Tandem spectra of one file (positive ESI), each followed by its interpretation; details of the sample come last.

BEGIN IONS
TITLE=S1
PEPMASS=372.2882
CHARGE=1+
95.086 7 C7H11+
97.065 13 C6H9O+
100.076 10 C5H10NO+
107.085 7 C8H11+
109.065 17 C7H9O+
109.101 5 C8H13+
119.086 6 C9H11+
121.101 5 C9H13+
123.081 8 C8H11O+
133.102 6 C10H13+
135.117 5 C10H15+
159.117 10 C12H15+
161.133 5 C12H17+
185.132 6 C14H17+
211.148 7 C16H19+
213.164 15 C16H21+
223.147 6
225.164 6 C17H21+
227.142 5 C16H19O+
227.179 9 C17H23+
229.159 10 C16H21O+
241.158 8 C17H21O+
243.174 6 C17H23O+
255.175 5 C18H23O+
257.189 6 C18H25O+
285.222 6 C20H29O+ (C4H9NO lost)
295.205 6 C21H27O+ (C3H11NO lost)
317.228 6
319.242 23 C24H31+ (2 H2O + NH3 lost)
335.237 16
336.240 13
337.252 100 C24H33O+ (H2O + NH3 lost)
353.247 25
354.246 7
354.284 27
355.263 58 C24H35O2+ (NH3 lost)
END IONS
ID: Composition C24H38NO2+; not identified further. Estimated probability 0.97. RT 359 s.

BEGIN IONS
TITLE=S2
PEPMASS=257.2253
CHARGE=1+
67.054 4 C5H7+
69.070 3 C5H9+
81.070 11 C6H9+
83.085 8 C6H11+
91.054 2 C7H7+
93.070 5 C7H9+
95.085 13 C7H11+
105.070 3 C8H9+
107.085 6 C8H11+
109.101 19 C8H13+
119.086 3 C9H11+
121.101 22 C9H13+
123.117 7 C9H15+
133.101 8 C10H13+
135.117 24 C10H15+
147.117 49 C11H15+
149.132 19 C11H17+
161.132 37 C12H17+ (C7H12 lost)
163.148 5 C12H19+ (C7H10 lost)
173.133 2 C13H17+ (C6H12 lost)
175.148 26 C13H19+ (C6H10 lost)
187.148 4 C14H19+ (C5H10 lost)
189.163 2 C14H21+ (C5H8 lost)
201.164 8 C15H21+ (C4H8 lost)
215.179 2 C16H23+ (C3H6 lost)
257.226 100 C19H29+ (precursor)
END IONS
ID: Composition C19H29+; not identified further. Class: Steroids and steroid derivatives. Estimated probability 1.00. RT 361 s.

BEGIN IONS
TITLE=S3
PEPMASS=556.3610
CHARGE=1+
81.070 3
107.086 4 C8H11+
125.096 3
135.117 6 C10H15+
136.076 33 C8H10NO+
147.117 3
161.132 5 C12H17+
165.055 27 C9H9O3+
182.081 100 C9H12NO3+
199.148 3
201.164 4 C15H21+
203.143 3
211.148 7 C16H19+
213.163 4
215.180 10 C16H23+
225.163 6 C17H21+
227.179 4
229.159 7 C16H21O+
229.194 4 C17H25+
239.179 4
243.175 4 C17H23O+
243.211 3
257.190 3
264.123 5 C14H18NO4+
297.221 4
321.258 29 C24H33+
339.268 28 C24H35O+
412.187 3
520.342 7 C33H46NO4+ (2 H2O lost)
END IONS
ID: [M+H]+ of C33H49NO6: Tyr-DCA, CC(CCC(=O)NC(Cc1ccc(O)cc1)C(=O)O)C1CCC2C3CCC4CC(O)CCC4(C)C3CC(O)C12C, or an isomer much like it. Class: Steroids and steroid derivatives. Estimated probability 0.96. RT 361 s.
Chance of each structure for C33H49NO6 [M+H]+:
0.43 Tyr-DCA, CC(CCC(=O)NC(Cc1ccc(O)cc1)C(=O)O)C1CCC2C3CCC4CC(O)CCC4(C)C3CC(O)C12C
0.08 Tyr-CDCA, CC(CCC(=O)NC(Cc1ccc(O)cc1)C(=O)O)C1CCC2C3C(O)CC4CC(O)CCC4(C)C3CCC12C
0.49 none of these

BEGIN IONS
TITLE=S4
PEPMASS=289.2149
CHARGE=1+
81.070 3 C6H9+
83.049 3 C5H7O+
93.070 2 C7H9+
95.085 4 C7H11+
97.065 64 C6H9O+
107.085 3 C8H11+
109.065 41 C7H9O+
116.071 5
121.101 3 C9H13+
123.081 5 C8H11O+
135.117 3 C10H15+
145.101 4 C11H13+
147.117 4 C11H15+
149.133 3 C11H17+
157.101 2 C12H13+
159.117 2 C12H15+
161.133 3 C12H17+
163.111 2 C11H15O+
163.148 3 C12H19+
171.117 5 C13H15+
173.133 2 C13H17+
175.148 8 C13H19+
177.127 2 C12H17O+
187.148 3 C14H19+
189.164 5 C14H21+
193.076 2
197.132 4
199.148 3 C15H19+ (C4H10O2 lost)
201.164 2
211.148 3 C16H19+ (C3H10O2 lost)
213.163 2 C16H21+ (C3H8O2 lost)
253.195 21 C19H25+ (2 H2O lost)
271.205 20 C19H27O+ (H2O lost)
289.216 100 C19H29O2+ (precursor)
END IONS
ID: Putatively Testosterone (C19H28O2, [M+H]+): CC12CCC(=O)C=C1CCC1C2CCC2(C)C(O)CCC12. RT 363 s.

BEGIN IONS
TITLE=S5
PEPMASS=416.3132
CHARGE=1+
81.070 19 C6H9+
93.070 9 C7H9+
95.086 20 C7H11+
107.086 14 C8H11+
109.101 22 C8H13+
119.086 14 C9H11+
121.101 22 C9H13+
133.101 11 C10H13+
135.117 48 C10H15+
145.101 9 C11H13+
147.117 33 C11H15+
149.132 22 C11H17+
159.117 11 C12H15+
161.132 30 C12H17+
163.148 10 C12H19+
173.133 10 C13H17+
175.148 23 C13H19+
181.122 9 C11H17O2+
187.148 6 C14H19+
189.164 14 C14H21+
201.163 14 C15H21+
203.180 4 C15H23+
215.180 22 C16H23+
221.154 9 C14H21O2+
229.195 5 C17H25+
243.211 4 C18H27+
247.169 11 C16H23O2+
255.210 7
261.184 9 C17H25O2+
275.201 9 C18H27O2+
283.241 5 C21H31+
321.258 10 C24H33+ (C2H9NO3 lost)
339.268 16 C24H35O+ (C2H7NO2 lost)
356.268 6
357.278 100 C24H37O2+ (C2H5NO lost)
374.305 5 C24H40NO2+ (C2H2O lost)
END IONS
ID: Composition C26H42NO3+; not identified further. Class: Steroids and steroid derivatives. Estimated probability 0.96. RT 364 s.

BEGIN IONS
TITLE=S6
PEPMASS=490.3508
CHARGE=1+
72.081 23 C4H10N+
109.101 4 C8H13+
118.086 32 C5H12NO2+
121.101 3 C9H13+
145.101 29 C11H13+
147.117 4 C11H15+
149.132 11 C11H17+
159.117 3 C12H15+
199.147 4 C15H19+
201.164 7 C15H21+
213.164 5 C16H21+
215.179 5 C16H23+
245.154 6 C16H21O2+
255.174 3 C18H23O+
259.169 3
309.257 100 C23H33+
319.242 9
337.253 22
355.263 36 C24H35O2+
373.273 5 C24H37O3+
444.347 7 C28H46NO3+ (CH2O2 lost)
472.340 4
490.358 5 C29H48NO5+ (precursor)
END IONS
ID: Level 3: related to the [M+H]+ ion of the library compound, CC(CCC(=O)OCC(C)(C)N)C1CCC2C3CCC4CC(O)CCC4(C)C3CC(=O)C12C, with +CO (+27.9949 Da). Likely C29H47NO5, observed as [M+H]+. RT 364 s.

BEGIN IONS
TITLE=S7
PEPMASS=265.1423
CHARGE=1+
55.055 3
69.070 3
81.070 7 C6H9+
95.086 13 C7H11+
105.070 7 C8H9+
107.086 9 C8H11+
109.101 9 C8H13+
113.071 8
121.065 3
125.060 4
131.001 3
147.117 7 C11H15+
149.012 13
179.016 37
180.019 4
181.013 26
191.143 9 C13H19O+ (C2H2O3 lost)
201.072 59
209.117 10 C12H17O3+ (C3H4O lost)
219.082 3
219.138 19 C14H19O2+ (CH2O2 lost)
221.154 100 C14H21O2+ (CO2 lost)
223.005 8
224.088 6
241.014 4
END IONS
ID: Composition C15H21O4+; not identified further. Estimated probability 0.98. RT 365 s.

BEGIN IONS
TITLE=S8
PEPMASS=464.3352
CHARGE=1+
81.070 8 C6H9+
90.055 100 C3H8NO2+
107.085 11 C8H11+
109.101 5 C8H13+
121.101 7 C9H13+
133.101 6 C10H13+
135.117 16 C10H15+
147.117 9 C11H15+
149.132 9 C11H17+
159.117 8 C12H15+
161.133 15 C12H17+
172.097 22 C8H14NO3+
175.148 8 C13H19+
177.128 6 C12H17O+
185.132 5 C14H17+
187.148 6 C14H19+
189.164 7 C14H21+
199.149 5 C15H19+
201.164 10 C15H21+
203.144 10
211.148 12 C16H19+
213.163 8 C16H21+
215.180 24 C16H23+
225.164 10 C17H21+
227.179 8 C17H23+
229.159 16 C16H21O+
229.195 10 C17H25+
231.174 7
239.179 5 C18H23+
243.174 7 C17H23O+
243.210 7 C18H27+
257.190 6 C18H25O+
297.222 6
321.258 53 C24H33+
339.268 63 C24H35O+
428.315 66 C27H42NO3+ (2 H2O lost)
END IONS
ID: [M+H]+, C27H45NO5, CC(NC(=O)CCC(C)C1CCC2C3CCC4CC(O)CCC4(C)C3CC(O)C12C)C(=O)O, Ala-DCA [level 2] Ambiguous: Alanine conjugated chenodeoxycholic acid (CC(NC(=O)CCC(C)C1CCC2C3C(O)CC4CC(O)CCC4(C)C3CCC12C)C(=O)O) fits too. RT 365 s.

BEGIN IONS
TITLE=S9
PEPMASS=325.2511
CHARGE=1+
86.096 5
91.054 3
95.085 8 C7H11+
105.070 3
107.086 10 C8H11+
109.101 8 C8H13+
119.086 5 C9H11+
121.101 6 C9H13+
123.080 6 C8H11O+
133.101 4 C10H13+
145.101 5 C11H13+
147.117 10 C11H15+
149.133 6 C11H17+
159.117 6 C12H15+
161.132 8 C12H17+
163.148 3
199.148 5 C15H19+
201.164 4 C15H21+
203.179 5 C15H23+
211.148 4
213.164 7 C16H21+
215.144 4
215.179 100 C16H23+
217.159 4
229.159 5 C16H21O+ (C7H12 lost)
307.242 11 C23H31+ (H2O lost)
325.252 88 C23H33O+ (precursor)
END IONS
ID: Composition C23H33O+; not identified further. Estimated probability 0.99. RT 367 s.

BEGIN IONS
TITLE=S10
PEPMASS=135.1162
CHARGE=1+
55.055 1
67.054 6 C5H7+ (C5H8 lost)
71.029 24
79.054 16 C6H7+ (C4H8 lost)
80.034 7
81.070 4 C6H9+ (C4H6 lost)
83.038 7
91.001 5
91.054 5 C7H7+ (C3H8 lost)
91.999 3
93.070 32 C7H9+ (C3H6 lost)
94.045 6
95.049 1
100.006 1
106.065 2
107.049 1
107.086 29 C8H11+ (C2H4 lost)
135.117 100 C10H15+ (precursor)
END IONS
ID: Composition C10H15+; not identified further. Estimated probability 0.99. RT 367 s.

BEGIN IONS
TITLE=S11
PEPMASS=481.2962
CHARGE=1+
69.070 14 C5H9+
81.070 23 C6H9+
95.085 31 C7H11+
105.070 13 C8H9+
107.086 34 C8H11+
109.101 27 C8H13+
119.086 19 C9H11+
121.101 20 C9H13+
123.117 10 C9H15+
131.086 11 C10H11+
133.101 30 C10H13+
135.117 11 C10H15+
137.133 10 C10H17+
145.101 42 C11H13+
147.117 50 C11H15+
159.117 38 C12H15+
161.133 19 C12H17+
171.117 12 C13H15+
173.132 16 C13H17+
187.149 12 C14H19+
199.148 27 C15H19+
201.164 13 C15H21+
213.164 38 C16H21+
215.179 18 C16H23+
227.179 23 C17H23+
231.174 14 C16H23O+
241.195 21 C18H25+
253.196 12
255.211 30 C19H27+
355.194 33 C19H31O4S+
365.320 95
369.209 25 C20H33O4S+
383.330 99 C27H43O+ (H2O4S lost)
401.342 18 C27H45O2+ (SO3 lost)
463.287 100 C27H43O4S+ (H2O lost)
481.297 11 C27H45O5S+ (precursor)
END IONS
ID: Ion C27H45O5S+, likely [M+H-2H2O]+ of C27H48O7S; structure open. Class: Steroids and steroid derivatives. Estimated probability 0.95. RT 368 s.
Chance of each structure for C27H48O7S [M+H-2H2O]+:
0.10 CC(CCCC(C)C1CCC2C3C(O)CC4CC(O)CCC4(C)C3CC(O)C12C)COS(=O)(=O)O (in silico)
0.90 none of these

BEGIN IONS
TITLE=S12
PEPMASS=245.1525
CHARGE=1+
55.055 3
101.060 4
119.086 5 C9H11+
123.080 6 C8H11O+
131.086 4
135.080 4 C9H11O+
143.086 5 C11H11+
145.101 18 C11H13+
157.101 15 C12H13+ (C4H8O2 lost)
171.117 6 C13H15+ (C3H6O2 lost)
183.117 7 C14H15+ (C2H6O2 lost)
185.097 4 C13H13O+ (C3H8O lost)
185.132 19 C14H17+ (C2H4O2 lost)
199.148 100 C15H19+ (CH2O2 lost)
209.133 6 C16H17+ (2 H2O lost)
227.143 12 C16H19O+ (H2O lost)
245.154 31 C16H21O2+ (precursor)
END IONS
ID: Ion C16H21O2+, likely [M+H]+ of C16H20O2; structure open. Estimated probability 0.73. RT 372 s.
Chance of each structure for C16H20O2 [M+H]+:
0.21 Fenestrel, CCC1C(c2ccccc2)=CCC(C(=O)O)C1C
0.79 none of these

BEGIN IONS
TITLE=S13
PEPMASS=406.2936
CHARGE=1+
81.070 9 C6H9+
95.086 11 C7H11+
99.044 8 C5H7O2+
107.086 15 C8H11+
119.086 9 C9H11+
121.101 10 C9H13+
133.101 13 C10H13+
135.117 7 C10H15+
145.101 8 C11H13+
147.117 13 C11H15+
157.101 8 C12H13+
159.117 10 C12H15+
161.133 9 C12H17+
171.117 14 C13H15+
185.132 13 C14H17+
189.127 8 C13H17O+
197.132 8 C15H17+
199.148 9 C15H19+
211.148 15 C16H19+
214.159 10 C15H20N+
221.153 11 C14H21O2+
225.164 11
228.175 23 C16H22N+
239.179 8
240.174 9
242.190 12 C17H24N+
310.216 9 C21H28NO+ (C3H12O3 lost)
317.227 8 C24H29+ (H11NO4 lost)
324.267 17 C23H34N+ (CH6O4 lost)
328.227 21 C21H30NO2+ (C3H10O2 lost)
334.253 52 C24H32N+ (H8O4 lost)
335.236 9 C24H31O+ (H9NO3 lost)
352.263 79 C24H34NO+ (3 H2O lost)
353.247 18 C24H33O2+ (2 H2O + NH3 lost)
370.273 100 C24H36NO2+ (2 H2O lost)
388.284 18 C24H38NO3+ (H2O lost)
END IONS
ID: Ion C24H40NO4+, likely [M+H]+ of C24H39NO4; structure open. Class: Steroids and steroid derivatives. Estimated probability 0.71. RT 375 s.
Chance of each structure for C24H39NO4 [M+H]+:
0.17 CC(CCC(=O)O)C1CCC2C3C(=NO)CC4CC(O)CCC4(C)C3CCC12C
0.07 CC(CCC(=O)O)C1CCC2C3CCC4CC(O)CCC4(C)C3CC(=O)NC12C
0.03 CC(CCC(=O)O)C1CCC2C3CCC4CC(O)CCC4(C)C3CC(=NO)C12C (in silico)
0.73 none of these

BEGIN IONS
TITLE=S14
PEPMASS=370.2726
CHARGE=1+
81.070 3 C6H9+
93.070 3 C7H9+
95.085 3 C7H11+
105.070 3 C8H9+
107.085 4 C8H11+
119.086 3 C9H11+
121.101 3 C9H13+
133.101 3 C10H13+
145.102 4 C11H13+
147.117 5 C11H15+
159.117 3 C12H15+
161.132 3 C12H17+
171.117 3 C13H15+
185.132 4 C14H17+
189.127 2 C13H17O+
197.132 3 C15H17+
199.148 3 C15H19+
203.143 3 C14H19O+
211.148 4 C16H19+
214.159 4 C15H20N+
221.154 5 C14H21O2+
225.164 5 C17H21+
228.175 7 C16H22N+
239.179 3 C18H23+
240.174 2 C17H22N+
242.190 3 C17H24N+
317.227 2 C24H29+ (2 H2O + NH3 lost)
324.269 3 C23H34N+ (CH2O2 lost)
325.251 2 C23H33O+ (CH3NO lost)
327.230 3
328.227 12 C21H30NO2+ (C3H6 lost)
334.253 13 C24H32N+ (2 H2O lost)
335.236 2 C24H31O+ (H2O + NH3 lost)
352.263 26 C24H34NO+ (H2O lost)
353.247 10 C24H33O2+ (NH3 lost)
370.274 100 C24H36NO2+ (precursor)
END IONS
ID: Composition C24H36NO2+; not identified further. Possibly formed in the source. Estimated probability 0.94. Possibly an in-source product of S13. RT 375 s.

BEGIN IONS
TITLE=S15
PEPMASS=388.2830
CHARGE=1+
81.070 10 C6H9+
95.086 14 C7H11+
107.085 15 C8H11+
109.101 11 C8H13+
119.085 13 C9H11+
121.101 15 C9H13+
133.101 14 C10H13+
135.117 11 C10H15+
145.102 15 C11H13+
147.117 22 C11H15+
159.117 17 C12H15+
161.132 13
171.117 18 C13H15+
173.132 10 C13H17+
185.133 13 C14H17+
189.127 10 C13H17O+
197.133 11 C15H17+
199.148 11 C15H19+
211.148 18 C16H19+
221.153 11
225.163 11 C17H21+
228.175 26 C16H22N+
240.174 11 C17H22N+
242.191 10 C17H24N+
303.232 10
310.253 11
317.227 11 C24H29+ (H9NO3 lost)
325.253 11
328.227 14
334.253 61 C24H32N+ (3 H2O lost)
335.236 13
352.263 92 C24H34NO+ (2 H2O lost)
353.246 20
355.263 13
370.274 100 C24H36NO2+ (H2O lost)
388.284 32 C24H38NO3+ (precursor)
END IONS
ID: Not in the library, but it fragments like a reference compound (CC(CCC(=O)O)C1CCC2C3C(=O)CC4CC(=O)CCC4(C)C3CCC12C) offset by -0.9840 = +HN -O. Likely C24H37NO3, observed as [M+H]+. The formula is firmer than the structure. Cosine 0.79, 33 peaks. May be an in-source fragment of S13. RT 375 s.

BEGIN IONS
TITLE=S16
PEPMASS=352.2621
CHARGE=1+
85.065 3 C5H9O+
95.085 2 C7H11+
105.070 2 C8H9+
107.086 3 C8H11+
109.101 1 C8H13+
111.080 2 C7H11O+
119.086 3 C9H11+
123.081 2 C8H11O+
133.101 1 C10H13+
137.096 1 C9H13O+
143.085 2 C11H11+
145.101 1 C11H13+
147.118 2 C11H15+
157.101 3 C12H13+
159.117 2 C12H15+
171.117 2 C13H15+
173.133 1 C13H17+
183.117 2 C14H15+
185.133 7 C14H17+
197.132 2 C15H17+
199.148 3 C15H19+
203.143 1 C14H19O+
211.148 4 C16H19+
225.163 3 C17H21+
228.174 4 C16H22N+
240.175 4 C17H22N+
242.190 3 C17H24N+
254.191 2 C18H24N+ (C6H10O lost)
278.190 3 C20H24N+ (C4H10O lost)
307.242 1 C23H31+ (CH3NO lost)
310.216 3 C21H28NO+ (C3H6 lost)
317.225 4
324.230 1
334.253 23 C24H32N+ (H2O lost)
335.236 10 C24H31O+ (NH3 lost)
352.263 100 C24H34NO+ (precursor)
END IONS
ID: Composition C24H34NO+; not identified further. Possibly formed in the source. Estimated probability 0.91. Possibly an in-source product of S13. RT 376 s.

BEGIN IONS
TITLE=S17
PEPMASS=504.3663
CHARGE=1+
86.096 33
95.086 3 C7H11+
109.101 4 C8H13+
121.101 3 C9H13+
132.102 38 C6H14NO2+
145.101 32 C11H13+
147.117 6 C11H15+
149.133 13 C11H17+
159.117 3 C12H15+
161.132 5 C12H17+
199.148 6 C15H19+
201.164 6 C15H21+
213.163 5 C16H21+
215.179 8 C16H23+
227.179 4 C17H23+
245.153 6 C16H21O2+
255.174 4 C18H23O+
259.169 3
309.257 100 C23H33+
319.242 11
337.252 22
355.263 36 C24H35O2+
373.273 6 C24H37O3+
458.363 6
504.373 6 C30H50NO5+ (precursor)
END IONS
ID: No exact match. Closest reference: a known compound, CC(CCC(=O)OCC(C)(C)N)C1CCC2C3CCC4CC(O)CCC4(C)C3CC(=O)C12C ([M+H]+ 462.3578), shifted by +42.0106 (+C2H2O). Formula C30H49NO5, [M+H]+. The formula is firmer than the structure. RT 380 s.

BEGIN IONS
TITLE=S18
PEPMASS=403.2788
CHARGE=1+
60.045 9 C2H6NO+
106.050 32 C3H8NO3+
116.034 5 C4H6NO3+
145.061 100 C5H9N2O3+
163.071 7 C5H11N2O4+
205.195 3
223.205 28 C15H27O+
252.232 13 C16H30NO+
270.243 5 C16H32NO2+
298.237 4
367.258 7 C20H35N2O4+ (2 H2O lost)
END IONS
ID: Ion C20H39N2O6+, likely [M+H]+ of C20H38N2O6; structure open. Estimated probability 0.99. RT 383 s.
Chance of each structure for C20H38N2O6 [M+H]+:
0.12 CC(C)CCCCCCCCCC(O)CC(=O)NCC(=O)NC(CO)C(=O)O (in silico)
0.06 CCCCCCCCCCCCC(O)CC(=O)NCC(=O)NC(CO)C(=O)O (in silico)
0.82 none of these

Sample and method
Species: Hyaena hyaena
Acquired on: Q Exactive
Run details: method: LC-MS/MS, Q Exactive, DDA; extract: 50% methanol; material: feces
Data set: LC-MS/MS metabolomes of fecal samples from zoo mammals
